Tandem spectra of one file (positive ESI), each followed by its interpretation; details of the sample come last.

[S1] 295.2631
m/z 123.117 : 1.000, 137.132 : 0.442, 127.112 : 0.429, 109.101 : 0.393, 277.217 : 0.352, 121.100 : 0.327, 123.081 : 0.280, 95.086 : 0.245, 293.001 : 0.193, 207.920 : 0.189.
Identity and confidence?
Ion formula C19H35O2+; adduct and structure open. Estimated probability 0.99. tR 2.3 min. Energy setting: 30.

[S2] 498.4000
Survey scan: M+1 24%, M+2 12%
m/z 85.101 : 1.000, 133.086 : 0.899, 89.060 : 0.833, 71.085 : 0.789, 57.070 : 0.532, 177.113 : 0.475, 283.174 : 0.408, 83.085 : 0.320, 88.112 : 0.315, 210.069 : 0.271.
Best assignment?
Ion formula C25H56NO8+; adduct and structure open. Likely class: Organooxygen compounds. Estimated probability 1.00. tR 2.3 min. Energy setting: 30.

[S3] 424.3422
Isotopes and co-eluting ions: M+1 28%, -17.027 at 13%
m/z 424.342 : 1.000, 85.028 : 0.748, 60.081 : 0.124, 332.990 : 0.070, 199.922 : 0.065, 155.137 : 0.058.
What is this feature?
Ion formula C25H46NO4+; adduct and structure open. Likely class: Fatty Acyls. Estimated probability 0.92. tR 2.3 min. Energy setting: 30.

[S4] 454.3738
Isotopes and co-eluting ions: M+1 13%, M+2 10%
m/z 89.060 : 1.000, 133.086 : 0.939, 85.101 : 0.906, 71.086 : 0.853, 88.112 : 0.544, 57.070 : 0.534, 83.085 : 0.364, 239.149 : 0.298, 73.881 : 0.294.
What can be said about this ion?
Ion formula C23H52NO7+; adduct and structure open. Likely class: Organooxygen compounds. Estimated probability 0.99. tR 2.4 min. Energy setting: 30.

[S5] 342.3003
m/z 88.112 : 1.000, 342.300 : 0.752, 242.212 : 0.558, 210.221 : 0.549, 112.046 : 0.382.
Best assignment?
Ion formula C20H40NO3+; adduct and structure open. Estimated probability 1.00. tR 2.4 min. Energy setting: 30.

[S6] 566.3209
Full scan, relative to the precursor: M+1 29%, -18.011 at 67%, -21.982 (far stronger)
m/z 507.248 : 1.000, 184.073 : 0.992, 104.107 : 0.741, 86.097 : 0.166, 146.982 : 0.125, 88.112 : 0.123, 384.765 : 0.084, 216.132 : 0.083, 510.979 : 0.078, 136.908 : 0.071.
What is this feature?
Ion formula C28H50NNaO7P+; adduct and structure open. Likely class: Glycerophospholipids. Estimated probability 1.00. tR 2.4 min. Energy setting: 30.

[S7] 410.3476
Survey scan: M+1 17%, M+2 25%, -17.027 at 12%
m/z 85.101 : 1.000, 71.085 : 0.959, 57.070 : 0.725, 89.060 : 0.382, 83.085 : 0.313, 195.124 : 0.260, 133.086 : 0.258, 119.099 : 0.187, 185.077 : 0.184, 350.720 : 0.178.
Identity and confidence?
C21H48NO6+; most likely C21H44O6 as [M+NH4]+. No structure assigned. Likely class: Organooxygen compounds. Estimated probability 0.95. tR 2.4 min. Energy setting: 30.
Candidates for C21H44O6 [M+NH4]+, with the chance of each: CCCCCCCCCCOCC(C)OCCOCCOCCOCCO (in silico): 9%; CCCCCCCCCCOCCCOCCOCCOCCOCCO (in silico): 5%; other: 86%

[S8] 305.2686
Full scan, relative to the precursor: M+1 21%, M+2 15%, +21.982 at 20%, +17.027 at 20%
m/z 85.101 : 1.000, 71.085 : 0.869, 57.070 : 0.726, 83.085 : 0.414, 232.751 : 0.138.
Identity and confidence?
C17H37O4+; most likely C17H36O4 as [M+H]+. No structure assigned. Estimated probability 0.95. tR 2.5 min. Energy setting: 30.

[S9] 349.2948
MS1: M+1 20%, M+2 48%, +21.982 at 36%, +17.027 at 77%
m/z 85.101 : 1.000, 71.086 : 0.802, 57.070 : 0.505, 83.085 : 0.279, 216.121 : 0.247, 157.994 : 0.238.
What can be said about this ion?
C19H41O5+; most likely C19H40O5 as [M+H]+. No structure assigned. Estimated probability 0.94. tR 2.5 min. Energy setting: 30.

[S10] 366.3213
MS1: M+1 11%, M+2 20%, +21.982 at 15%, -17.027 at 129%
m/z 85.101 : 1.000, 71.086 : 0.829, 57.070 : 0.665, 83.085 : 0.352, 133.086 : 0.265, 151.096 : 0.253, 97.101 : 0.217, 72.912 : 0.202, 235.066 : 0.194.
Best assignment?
C19H44NO5+; most likely C19H40O5 as [M+NH4]+. No structure assigned. Likely class: Organooxygen compounds. Estimated probability 0.96. tR 2.5 min. Energy setting: 30.
Candidates for C19H40O5 [M+NH4]+, with the chance of each: 2-[2-[2-(2-undecoxyethoxy)ethoxy]ethoxy]ethanol, CCCCCCCCCCCOCCOCCOCCOCCO: 11%; CCCCCCCCCCOCC(C)OCCOCCOCCO (in silico): 6%; 2-[2-[2-[2-(3-methyldecoxy)ethoxy]ethoxy]ethoxy]ethanol, CCCCCCCC(C)CCOCCOCCOCCOCCO: 5%; 2-[2-[2-[2-(4-methyldecoxy)ethoxy]ethoxy]ethoxy]ethanol, CCCCCCC(C)CCCOCCOCCOCCOCCO: 4%; other: 74%

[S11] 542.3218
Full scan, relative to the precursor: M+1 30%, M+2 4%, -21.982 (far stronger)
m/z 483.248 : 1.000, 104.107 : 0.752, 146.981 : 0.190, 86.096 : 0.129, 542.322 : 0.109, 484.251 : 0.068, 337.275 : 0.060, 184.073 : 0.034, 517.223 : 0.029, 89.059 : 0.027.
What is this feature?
C26H50NNaO7P+; most likely C26H50NO7P as [M+Na]+. No structure assigned. Likely class: Glycerophospholipids. Estimated probability 0.98. tR 2.5 min. Energy setting: 30.

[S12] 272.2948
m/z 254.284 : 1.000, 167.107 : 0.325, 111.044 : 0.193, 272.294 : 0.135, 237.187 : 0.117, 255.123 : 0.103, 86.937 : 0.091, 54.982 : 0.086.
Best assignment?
C17H38NO+; most likely C17H37NO as [M+H]+. No structure assigned. Estimated probability 0.96. tR 2.5 min. Energy setting: 30.

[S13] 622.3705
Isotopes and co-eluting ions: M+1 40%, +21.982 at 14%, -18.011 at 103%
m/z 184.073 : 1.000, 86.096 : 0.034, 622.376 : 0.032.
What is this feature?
Ion formula C30H57NO10P+; adduct and structure open. Likely class: Glycerophospholipids. Estimated probability 0.97. tR 2.5 min. Energy setting: 30.

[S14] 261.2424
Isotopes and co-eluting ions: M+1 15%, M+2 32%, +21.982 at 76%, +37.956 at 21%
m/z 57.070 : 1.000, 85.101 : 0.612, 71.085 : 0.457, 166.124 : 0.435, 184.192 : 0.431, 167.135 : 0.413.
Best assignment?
C15H33O3+; most likely C15H32O3 as [M+H]+. No structure assigned. Estimated probability 0.92. tR 2.6 min. Energy setting: 30.

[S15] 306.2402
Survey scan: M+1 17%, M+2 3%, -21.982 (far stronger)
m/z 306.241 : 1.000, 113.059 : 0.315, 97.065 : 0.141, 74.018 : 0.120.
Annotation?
Ion formula C17H33NNaO2+; adduct and structure open. Another ion of the same compound would help confirm this. Estimated probability 0.93. tR 2.8 min. Energy setting: 30.

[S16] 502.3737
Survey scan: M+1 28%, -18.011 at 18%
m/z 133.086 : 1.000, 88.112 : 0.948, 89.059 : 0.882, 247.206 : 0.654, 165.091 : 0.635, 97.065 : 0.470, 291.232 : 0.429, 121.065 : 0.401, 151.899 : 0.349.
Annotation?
Ion formula C27H52NO7+; adduct and structure open. Estimated probability 0.97. tR 2.8 min. Energy setting: 30.

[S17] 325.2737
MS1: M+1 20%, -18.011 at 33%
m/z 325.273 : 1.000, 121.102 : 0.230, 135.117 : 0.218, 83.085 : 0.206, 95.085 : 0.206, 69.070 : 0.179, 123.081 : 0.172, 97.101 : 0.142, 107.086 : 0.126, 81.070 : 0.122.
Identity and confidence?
Ion formula C20H37O3+; adduct and structure open. Estimated probability 1.00. tR 2.8 min. Energy setting: 30.

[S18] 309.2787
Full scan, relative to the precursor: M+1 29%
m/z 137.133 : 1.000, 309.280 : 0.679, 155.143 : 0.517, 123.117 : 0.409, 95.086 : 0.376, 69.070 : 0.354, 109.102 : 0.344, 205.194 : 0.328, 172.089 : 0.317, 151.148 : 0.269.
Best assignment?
Ion formula C20H37O2+; adduct and structure open. Estimated probability 1.00. tR 2.8 min. Energy setting: 30.

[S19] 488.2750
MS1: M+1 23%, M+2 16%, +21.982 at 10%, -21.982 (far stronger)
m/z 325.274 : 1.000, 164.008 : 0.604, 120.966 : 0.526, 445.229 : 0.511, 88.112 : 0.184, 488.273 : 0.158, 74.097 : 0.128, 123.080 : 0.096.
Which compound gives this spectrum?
C22H44NNaO7P+; most likely C22H44NO7P as [M+Na]+. No structure assigned. Likely class: Glycerophospholipids. Estimated probability 0.95. tR 2.8 min. Energy setting: 30.

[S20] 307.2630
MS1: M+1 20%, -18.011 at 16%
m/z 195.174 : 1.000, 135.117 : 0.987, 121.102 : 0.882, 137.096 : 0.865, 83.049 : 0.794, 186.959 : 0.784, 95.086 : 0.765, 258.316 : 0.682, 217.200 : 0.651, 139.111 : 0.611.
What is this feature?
Ion formula C20H35O2+; adduct and structure open. Estimated probability 0.95. tR 2.9 min. Energy setting: 30.

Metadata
Sample origin: Caenorhabditis elegans
Acquired on: Thermo Orbitrap ID-X Tribrid
Medium: NGM plates with OP50, 51 mM NaCl
Genotype: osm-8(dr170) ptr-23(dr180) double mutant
Method: positive mode lipidomics, C18
Material: whole worms (day 1 adults)
Time: day 1 adult
Sample: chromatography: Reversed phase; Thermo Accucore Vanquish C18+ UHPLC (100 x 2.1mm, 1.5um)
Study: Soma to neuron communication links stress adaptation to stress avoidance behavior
